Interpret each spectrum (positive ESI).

spec = Spectrum(id="S1", charge_state="1+", precursor_mz=511.2544, peaks={283.107: (28.4, "C16H15N2O3+"), 255.112: (100.0, "C15H15N2O2+"), 229.154: (10.0, "C11H21N2O3+"), 227.117: (92.6, "C14H15N2O+"), 130.065: (18.4, "C9H8N+"), 70.066: (32.8, "C4H8N+")})
Call: Ion C27H35N4O6+, likely [M+H]+ of C27H34N4O6; structure open. Elutes at 204 s.

spec = Spectrum(id="S2", charge_state="1+", precursor_mz=227.1175, peaks={227.118: (40.0, "C14H15N2O+ precursor"), 191.037: 5.1, 164.026: 7.8, 156.068: 4.6, 130.065: (100.0, "C9H8N+ loss of C5H7NO"), 90.977: 5.7, 70.066: (96.5, "C4H8N+")})
Call: The ion is C14H15N2O+. Likely class: Indoles and derivatives. Elutes at 205 s.

spec = Spectrum(id="S3", charge_state="1+", precursor_mz=255.1124, peaks={255.112: (8.6, "C15H15N2O2+ precursor"), 227.118: (53.6, "C14H15N2O+ loss of CO"), 158.060: (7.3, "C10H8NO+ loss of C5H7NO"), 130.065: (100.0, "C9H8N+"), 70.066: (77.4, "C4H8N+")})
Call: The ion is C15H15N2O2+. Likely class: Carboxylic acids and derivatives. Elutes at 205 s.
Candidates for C15H16N2O3 [M+H-H2O]+, with the chance of each: 1-[2-(1H-indol-3-yl)acetyl]pyrrolidine-2-carboxylic acid, O=C(O)C1CCCN1C(=O)Cc1c[nH]c2ccccc12, p=27%; O=C(Cc1c[nH]c2ccccc12)NC1(C(=O)O)CCC1, p=6%; other, p=67%

spec = Spectrum(id="S4", charge_state="1+", precursor_mz=300.1802, peaks={219.843: 7.2, 168.138: (21.6, "C10H18NO+"), 123.117: (100.0, "C9H15+"), 112.076: (10.3, "C6H10NO+"), 100.076: (5.9, "C5H10NO+"), 86.060: (87.3, "C4H8NO+"), 81.070: (18.7, "C6H9+"), 58.066: (30.7, "C3H8N+")})
Call: The ion is C15H26NO5+. Elutes at 207 s.

spec = Spectrum(id="S5", charge_state="1+", precursor_mz=240.9926, peaks={240.993: (100.0, "C10H7Cl2N2O+ precursor"), 223.967: (7.6, "C10H4Cl2NO+ loss of NH3"), 223.060: 60.2, 212.998: (89.3, "C9H7Cl2N2+ loss of CO"), 205.049: 28.6, 205.016: (42.6, "C10H6ClN2O+ loss of HCl"), 197.987: (30.6, "C9H6Cl2N+ loss of HNCO"), 195.065: 33.9, 193.050: 19.2, 181.050: 23.5, 177.054: 24.4, 177.021: (31.6, "C9H6ClN2+ loss of CHClO"), 163.039: 7.5, 152.026: (18.4, "C8H7ClN+ loss of C2ClNO")})
Call: Ion C10H7Cl2N2O+, likely [M+H]+ of C10H6Cl2N2O; structure open. Elutes at 209 s.

spec = Spectrum(id="S6", charge_state="1+", precursor_mz=181.1222, peaks={181.122: (100.0, "C11H17O2+ precursor"), 163.112: (20.4, "C11H15O+ loss of H2O"), 145.101: (6.0, "C11H13+ loss of 2 H2O"), 135.116: (26.3, "C10H15+ loss of CH2O2"), 123.080: (4.5, "C8H11O+ loss of C3H6O"), 121.101: (11.4, "C9H13+ loss of C2H4O2"), 107.086: (14.8, "C8H11+ loss of C3H6O2"), 95.086: (7.6, "C7H11+ loss of C4H6O2"), 93.070: (7.5, "C7H9+ loss of C4H8O2"), 81.070: (4.7, "C6H9+"), 78.970: 4.4})
Call: Dihydroactinidiolide, C11H16O2, [M+H]+, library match (level 2). SMILES CC1(C)CCCC2(C)OC(=O)C=C12. Elutes at 216 s.

spec = Spectrum(id="S7", charge_state="1+", precursor_mz=237.0424, peaks={219.032: (17.6, "C11H8ClN2O+ loss of H2O"), 194.037: (5.1, "C10H9ClNO+ loss of HNCO"), 193.052: (100.0, "C10H10ClN2+ loss of CO2"), 166.042: (8.9, "C9H9ClN+ loss of C2HNO2"), 158.084: (45.0, "C10H10N2+•"), 157.076: (10.4, "C10H9N2+ loss of CHClO2")})
Call: Level 3: related to the [M+H]+ ion of 8-Chlro-1-tetrahydronorharmanone, O=C1NCCc2c1[nH]c1c(Cl)cccc21, with +O (+15.9949 Da). That gives C11H9ClN2O2 ([M+H]+). Likely change: an extra oxygen (hydroxylated or oxidized form). The link is tentative. Elutes at 217 s.

spec = Spectrum(id="S8", charge_state="1+", precursor_mz=226.1800, peaks={226.180: (87.0, "C13H24NO2+ precursor"), 180.175: (100.0, "C12H22N+ loss of CH2O2"), 163.148: (50.9, "C12H19+ loss of CH5NO2"), 121.101: (30.0, "C9H13+"), 107.086: (38.1, "C8H11+"), 97.102: (40.9, "C7H13+"), 95.086: (48.8, "C7H11+"), 93.070: (20.3, "C7H9+"), 83.086: (75.5, "C6H11+"), 81.070: (55.2, "C6H9+"), 69.070: (30.3, "C5H9+"), 67.055: (21.8, "C5H7+"), 57.071: (21.5, "C4H9+"), 55.055: (26.8, "C4H7+")})
Call: The ion is C13H24NO2+. Elutes at 219 s.

spec = Spectrum(id="S9", charge_state="1+", precursor_mz=244.1906, peaks={226.180: (100.0, "C13H24NO2+ loss of H2O"), 198.185: (12.8, "C12H24NO+ loss of CH2O2"), 181.159: (12.7, "C12H21O+ loss of CH5NO2"), 180.174: (45.3, "C12H22N+ loss of CH2O2 + H2O"), 173.132: (8.5, "C13H17+ loss of H9NO3"), 163.148: (29.1, "C12H19+ loss of CH7NO3"), 121.101: (13.9, "C9H13+"), 107.085: (13.5, "C8H11+"), 97.102: (15.0, "C7H13+"), 95.086: (15.7, "C7H11+"), 93.070: (8.3, "C7H9+"), 83.086: (19.8, "C6H11+"), 81.070: (21.2, "C6H9+"), 69.070: (8.3, "C5H9+")})
Call: Ion C13H26NO3+, likely [M+H]+ of C13H25NO3; structure open. Likely class: Fatty Acyls. Elutes at 219 s.
Candidates for C13H25NO3 [M+H]+, with the chance of each: 13-amino-13-oxotridecanoic acid, NC(=O)CCCCCCCCCCCC(=O)O (in silico), p=21%; other, p=79%

spec = Spectrum(id="S10", charge_state="1+", precursor_mz=473.2755, peaks={473.275: (18.2, "C25H37N4O5+ precursor"), 376.220: 12.0, 360.188: 6.0, 279.171: (11.9, "C15H23N2O3+"), 245.127: 14.4, 221.806: 5.1, 217.134: (29.3, "C13H17N2O+"), 195.112: (5.3, "C10H15N2O2+"), 126.055: (13.5, "C6H8NO2+"), 120.081: (33.1, "C8H10N+"), 98.060: (13.4, "C5H8NO+"), 70.066: (100.0, "C4H8N+")})
Call: Ion C25H37N4O5+, likely [M+H]+ of C25H36N4O5; structure open. Elutes at 220 s.
Candidates for C25H36N4O5 [M+H]+, with the chance of each: CC(C)CC(NC(=O)C(Cc1ccccc1)NC(=O)C1CCCN1C(=O)C1CCCN1)C(=O)O (in silico), p=16%; CCC(C)C(NC(=O)C(Cc1ccccc1)NC(=O)C1CCCN1C(=O)C1CCCN1)C(=O)O (in silico), p=7%; other, p=77%

spec = Spectrum(id="S11", charge_state="1+", precursor_mz=431.2061, peaks={303.326: 7.6, 135.080: (27.7, "C9H11O+"), 130.051: 4.2, 119.086: (100.0, "C9H11+"), 107.086: (26.2, "C8H11+"), 79.060: 5.0, 79.054: (5.8, "C6H7+")})
Call: The ion is C24H31O7+. Elutes at 227 s.

spec = Spectrum(id="S12", charge_state="1+", precursor_mz=284.1028, peaks={284.102: (28.0, "C15H14N3O3+ precursor"), 238.097: (100.0, "C14H12N3O+ loss of CH2O2"), 213.066: (58.8, "C12H9N2O2+ loss of C3H5NO"), 185.071: (92.5, "C11H9N2O+ loss of C4H5NO2")})
Call: Ion C15H14N3O3+, likely [M+H]+ of C15H13N3O3; structure open. Elutes at 235 s.
Candidates for C15H13N3O3 [M+H]+, with the chance of each: 2-(9H-pyrido[3,4-b]indole-3-carbonylamino)propanoic acid, CC(NC(=O)c1cc2c(cn1)[nH]c1ccccc12)C(=O)O, p=29%; CC(NC(=O)c1nccc2c1[nH]c1ccccc12)C(=O)O (in silico), p=15%; other, p=56%

spec = Spectrum(id="S13", charge_state="1+", precursor_mz=426.2958, peaks={229.154: 23.4, 224.955: 9.8, 198.148: (23.9, "C11H20NO2+"), 170.153: (19.1, "C10H20NO+"), 116.071: (84.4, "C5H10NO2+"), 112.020: 5.5, 86.097: (100.0, "C5H12N+"), 72.081: (63.1, "C4H10N+"), 70.066: (21.9, "C4H8N+")})
Call: Ion C22H40N3O5+, likely [M+H]+ of C22H39N3O5; structure open. Elutes at 237 s.

spec = Spectrum(id="S14", charge_state="1+", precursor_mz=399.1659, peaks={294.122: 6.0, 266.128: (100.0, "C16H16N3O+"), 248.117: 10.4, 213.066: (14.1, "C12H9N2O2+"), 185.070: (15.8, "C11H9N2O+")})
Call: Ion C20H23N4O5+, likely [M+H]+ of C20H22N4O5; structure open. Elutes at 237 s.
Candidates for C20H22N4O5 [M+H]+, with the chance of each: CC(C)C(NC(=O)c1cc2c(cn1)[nH]c1ccccc12)C(=O)NC(CO)C(=O)O (in silico), p=21%; other, p=79%

spec = Spectrum(id="S15", charge_state="1+", precursor_mz=228.1956, peaks={221.150: 9.7, 175.148: (29.7, "C13H19+ loss of 2 H2O + NH3"), 147.116: (9.8, "C11H15+ loss of C2H11NO2"), 123.117: (11.9, "C9H15+"), 119.086: (9.1, "C9H11+"), 109.101: (55.6, "C8H13+"), 97.101: (23.3, "C7H13+"), 95.086: (100.0, "C7H11+"), 93.070: (11.6, "C7H9+"), 83.086: (36.8, "C6H11+"), 81.070: (37.9, "C6H9+"), 69.070: (21.8, "C5H9+"), 67.055: (32.7, "C5H7+"), 55.055: (24.6, "C4H7+")})
Call: The ion is C13H26NO2+. Elutes at 239 s.

spec = Spectrum(id="S16", charge_state="1+", precursor_mz=412.2803, peaks={407.060: 5.6, 303.336: 6.6, 226.180: (14.3, "C13H24NO2+"), 198.185: (9.7, "C12H24NO+"), 191.013: 5.1, 187.108: (30.8, "C8H15N2O3+"), 116.071: (100.0, "C5H10NO2+"), 72.081: (60.0, "C4H10N+"), 70.066: (10.2, "C4H8N+")})
Call: Ion C21H38N3O5+, likely [M+H]+ of C21H37N3O5; structure open. Elutes at 239 s.
Candidates for C21H37N3O5 [M+H]+, with the chance of each: CCCCCCCCCCC(=O)NCC(=O)NC(C)C(=O)N1CCCC1C(=O)O (in silico), p=14%; other, p=86%

spec = Spectrum(id="S17", charge_state="1+", precursor_mz=211.0600, peaks={211.060: (42.3, "C10H11O5+ precursor"), 193.049: (100.0, "C10H9O4+ loss of H2O"), 175.039: (6.5, "C10H7O3+ loss of 2 H2O"), 151.039: (11.5, "C8H7O3+ loss of C2H4O2"), 109.029: (4.0, "C6H5O2+")})
Call: Tentative: 2,4-diacetylphloroglucinol (C10H10O5, [M+H]+), CC(=O)c1c(O)cc(O)c(C(C)=O)c1O, or a close isomer. Elutes at 240 s.

spec = Spectrum(id="S18", charge_state="1+", precursor_mz=175.0387, peaks={175.039: (46.7, "C10H7O3+ precursor"), 151.039: 6.7, 147.044: (100.0, "C9H7O2+ loss of CO"), 133.101: 4.9, 133.084: 4.8, 133.028: (4.1, "C8H5O2+ loss of C2H2O"), 119.049: (37.0, "C8H7O+ loss of C2O2"), 116.972: 31.9, 91.055: (94.5, "C7H7+ loss of C3O3"), 68.998: (5.0, "C3HO2+"), 67.018: (43.9, "C4H3O+"), 65.039: 12.6, 57.935: 4.8})
Call: The ion is C10H7O3+. Elutes at 241 s.

spec = Spectrum(id="S19", charge_state="1+", precursor_mz=390.3357, peaks={390.336: (100.0, "C25H44NO2+ precursor"), 303.973: 3.5, 290.248: (36.8, "C19H32NO+"), 234.185: (5.0, "C15H24NO+"), 224.961: 6.4, 215.143: 3.6, 163.112: (4.1, "C11H15O+"), 159.081: (3.7, "C11H11O+"), 128.106: (4.0, "C7H14NO+"), 86.097: (18.5, "C5H12N+"), 83.049: (6.4, "C5H7O+"), 74.097: (4.4, "C4H12N+"), 57.070: (12.7, "C4H9+"), 53.078: 4.0})
Call: The ion is C25H44NO2+. Elutes at 241 s.

spec = Spectrum(id="S20", charge_state="1+", precursor_mz=151.0387, peaks={151.039: (93.8, "C8H7O3+ precursor"), 133.029: (5.4, "C8H5O2+ loss of H2O"), 123.117: 5.4, 123.044: (72.6, "C7H7O2+ loss of CO"), 109.101: 12.4, 109.065: 8.1, 109.029: (41.9, "C6H5O2+ loss of C2H2O"), 107.086: 6.3, 95.086: 16.4, 95.049: (13.1, "C6H7O+ loss of C2O2"), 68.998: (15.6, "C3HO2+ loss of C5H6O"), 67.055: (10.0, "C5H7+ loss of C3O3"), 67.018: (100.0, "C4H3O+ loss of C4H4O2"), 57.070: 6.2})
Call: The ion is C8H7O3+. Elutes at 242 s.

spec = Spectrum(id="S21", charge_state="1+", precursor_mz=244.2630, peaks={244.263: (100.0, "C15H34NO+ precursor"), 226.253: (7.7, "C15H32N+ loss of H2O"), 222.051: 0.8, 85.102: (3.3, "C6H13+"), 71.086: (7.8, "C5H11+"), 62.061: (12.6, "C2H8NO+"), 61.068: 0.6, 61.064: (1.0, "C3H9O+"), 58.066: (2.5, "C3H8N+"), 57.070: (12.6, "C4H9+")})
Call: Ion C15H34NO+, likely [M+H]+ of C15H33NO; structure open. Elutes at 243 s.
Candidates for C15H33NO [M+H]+, with the chance of each: 2-(tridecan-2-ylamino)ethanol, CCCCCCCCCCCC(C)NCCO, p=15%; other, p=85%

spec = Spectrum(id="S22", charge_state="1+", precursor_mz=255.1586, peaks={195.138: (100.0, "C12H19O2+ loss of C2H4O2"), 193.159: (5.0, "C13H21O+ loss of CH2O3"), 191.143: (6.3, "C13H19O+ loss of CH2O2 + H2O"), 167.143: (13.1, "C11H19O+ loss of C3H4O3"), 151.148: (17.9, "C11H19+"), 149.132: (16.8, "C11H17+"), 139.075: (19.9, "C8H11O2+"), 137.096: (10.0, "C9H13O+"), 135.080: (6.5, "C9H11O+"), 125.096: (7.3, "C8H13O+"), 111.081: (5.0, "C7H11O+"), 109.101: (26.7, "C8H13+"), 95.086: (8.0, "C7H11+"), 57.070: (20.0, "C4H9+")})
Call: The ion is C14H23O4+. Elutes at 243 s.

spec = Spectrum(id="S23", charge_state="1+", precursor_mz=286.2737, peaks={286.274: (31.0, "C17H36NO2+ precursor"), 268.263: (100.0, "C17H34NO+ loss of H2O"), 151.039: 5.9, 100.076: (22.7, "C5H10NO+"), 86.060: (15.2, "C4H8NO+"), 57.070: (5.2, "C4H9+")})
Call: Ion C17H36NO2+, likely [M+H]+ of C17H35NO2; structure open. Elutes at 247 s.

spec = Spectrum(id="S24", charge_state="1+", precursor_mz=381.3108, peaks={381.311: (100.0, "C22H41N2O3+ precursor"), 363.302: 9.3, 237.288: 6.9, 231.124: 9.3, 224.966: 14.3, 189.795: 6.4, 182.190: (70.7, "C12H24N+"), 181.133: (22.3, "C10H17N2O+"), 170.118: (6.1, "C9H16NO2+"), 164.107: (13.4, "C10H14NO+"), 156.202: 6.0, 136.112: (8.8, "C9H14N+"), 105.034: (84.7, "C7H5O+"), 98.060: (28.0, "C5H8NO+")})
Call: Tentative composition C22H41N2O3+. Elutes at 251 s.

spec = Spectrum(id="S25", charge_state="1+", precursor_mz=276.1626, peaks={228.158: 15.1, 224.967: 8.4, 182.153: 8.5, 150.058: (100.0, "C5H12NO2S+ from *NC(CCSC)C(=O)O"), 137.023: 17.7, 135.038: 5.6, 133.032: (48.5, "C5H9O2S+ from *C(CCSC)C(=O)O"), 127.111: (8.9, "C8H15O+ from *C(=O)CCCCCCC"), 104.053: (94.3, "C4H10NS+"), 102.056: (6.1, "C4H8NO2+"), 76.032: 5.7, 61.011: (13.9, "C2H5S+"), 57.070: (41.1, "C4H9+ from *CCCC"), 56.050: (30.2, "C3H6N+")})
Call: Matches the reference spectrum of Met-C8:0. Formula C13H25NO3S, ion [M+H]+, structure CCCCCCCC(=O)NC(CCSC)C(=O)O. Elutes at 253 s.

spec = Spectrum(id="S26", charge_state="1+", precursor_mz=451.1233, peaks={265.071: (36.4, "C13H13O6+"), 247.059: (21.0, "C13H11O5+"), 235.060: (14.0, "C12H11O5+"), 223.060: (100.0, "C11H11O5+"), 219.065: (14.0, "C12H11O4+"), 218.829: 17.2, 218.804: 13.8, 217.049: (12.0, "C12H9O4+"), 205.049: (15.8, "C11H9O4+"), 195.065: (27.8, "C10H11O4+"), 193.049: (28.9, "C10H9O4+"), 181.050: (16.0, "C9H9O4+"), 177.054: (9.4, "C10H9O3+"), 169.049: (13.8, "C8H9O4+")})
Call: Ion C21H23O11+, likely [M+H]+ of C21H22O11; structure open. Elutes at 254 s.

spec = Spectrum(id="S27", charge_state="1+", precursor_mz=525.3645, peaks={328.222: 6.8, 224.255: 6.3, 215.139: (90.4, "C10H19N2O3+"), 211.142: 4.5, 198.148: (9.3, "C11H20NO2+"), 170.153: (9.1, "C10H20NO+"), 169.134: (5.4, "C9H17N2O+"), 86.097: (33.6, "C5H12N+"), 72.081: (22.2, "C4H10N+"), 70.066: (100.0, "C4H8N+")})
Call: Ion C27H49N4O6+, likely [M+H]+ of C27H48N4O6; structure open. Elutes at 254 s.

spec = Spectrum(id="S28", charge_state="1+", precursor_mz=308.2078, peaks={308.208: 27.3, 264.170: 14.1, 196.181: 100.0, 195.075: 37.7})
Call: No confident match or formula. Elutes at 256 s.

spec = Spectrum(id="S29", charge_state="1+", precursor_mz=295.0446, peaks={295.046: (9.3, "C13H11O8+ precursor"), 259.024: (14.5, "C13H7O6+ loss of 2 H2O"), 251.055: (69.1, "C12H11O6+ loss of CO2"), 249.039: (56.4, "C12H9O6+ loss of CH2O2"), 233.044: (100.0, "C12H9O5+ loss of CH2O3"), 231.053: 4.6, 231.028: (49.0, "C12H7O5+ loss of CH2O2 + H2O"), 225.043: 4.9, 219.174: 12.4, 215.033: (11.6, "C12H7O4+ loss of CH4O4"), 213.018: 19.9, 205.049: (20.5, "C11H9O4+ loss of C2H2O4"), 191.034: (6.7, "C10H7O4+"), 187.039: (9.6, "C11H7O3+")})
Call: The ion is C13H11O8+. Elutes at 260 s.

spec = Spectrum(id="S30", charge_state="1+", precursor_mz=211.0600, peaks={211.060: (47.0, "C10H11O5+ precursor"), 193.049: (100.0, "C10H9O4+ loss of H2O"), 175.039: (7.1, "C10H7O3+ loss of 2 H2O"), 151.039: (10.0, "C8H7O3+ loss of C2H4O2")})
Call: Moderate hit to 2,4-diacetylphloroglucinol, CC(=O)c1c(O)cc(O)c(C(C)=O)c1O; C10H10O5 as [M+H]+. The formula is firmer than the structure. Elutes at 261 s.

spec = Spectrum(id="S31", charge_state="1+", precursor_mz=285.1482, peaks={285.148: (48.8, "C18H21O3+ precursor"), 157.065: (23.5, "C11H9O+"), 155.085: (25.5, "C12H11+"), 145.065: (25.5, "C10H9O+"), 141.070: (24.5, "C11H9+"), 131.049: (36.2, "C9H7O+"), 129.070: (33.1, "C10H9+"), 128.062: (21.9, "C10H8+•"), 117.070: (24.1, "C9H9+"), 91.055: (34.1, "C7H7+"), 79.055: (28.3, "C6H7+"), 79.018: (21.1, "C5H3O+"), 69.034: (100.0, "C4H5O+"), 67.055: (23.3, "C5H7+")})
Call: The ion is C18H21O3+. Elutes at 265 s.

spec = Spectrum(id="S32", charge_state="1+", precursor_mz=273.2056, peaks={223.039: 9.4, 138.027: 5.4, 137.023: 14.6, 117.055: (86.0, "C5H9O3+"), 83.086: (5.9, "C6H11+"), 62.061: 7.1, 61.029: (20.9, "C2H5O2+"), 57.071: (4.3, "C4H9+"), 57.034: (100.0, "C3H5O+")})
Call: Ion C15H29O4+, likely [M+H]+ of C15H28O4; structure open. Elutes at 266 s.
Candidates for C15H28O4 [M+H]+, with the chance of each: (2-nonyl-1,3-dioxolan-4-yl)methyl acetate, CCCCCCCCCC1OCC(COC(C)=O)O1, p=43%; other, p=57%

spec = Spectrum(id="S33", charge_state="1+", precursor_mz=272.2943, peaks={272.294: (100.0, "C17H38NO+ precursor"), 161.951: 3.0, 137.023: 37.3, 85.102: (11.1, "C6H13+"), 71.086: (20.9, "C5H11+"), 62.061: (51.4, "C2H8NO+"), 57.070: (30.4, "C4H9+")})
Call: Ion C17H38NO+, likely [M+H]+ of C17H37NO; structure open. Elutes at 266 s.
Candidates for C17H37NO [M+H]+, with the chance of each: CCCCCCCCCCCCCC(C)NCCO (in silico), p=12%; 2-pentadecoxyethanamine, CCCCCCCCCCCCCCCOCCN, p=10%; other, p=78%

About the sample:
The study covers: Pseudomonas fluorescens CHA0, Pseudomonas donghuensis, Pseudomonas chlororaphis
Instrument: Q Exactive HF
Preparation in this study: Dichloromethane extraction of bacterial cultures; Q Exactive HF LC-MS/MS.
Run details: extract: dichloromethane
Title: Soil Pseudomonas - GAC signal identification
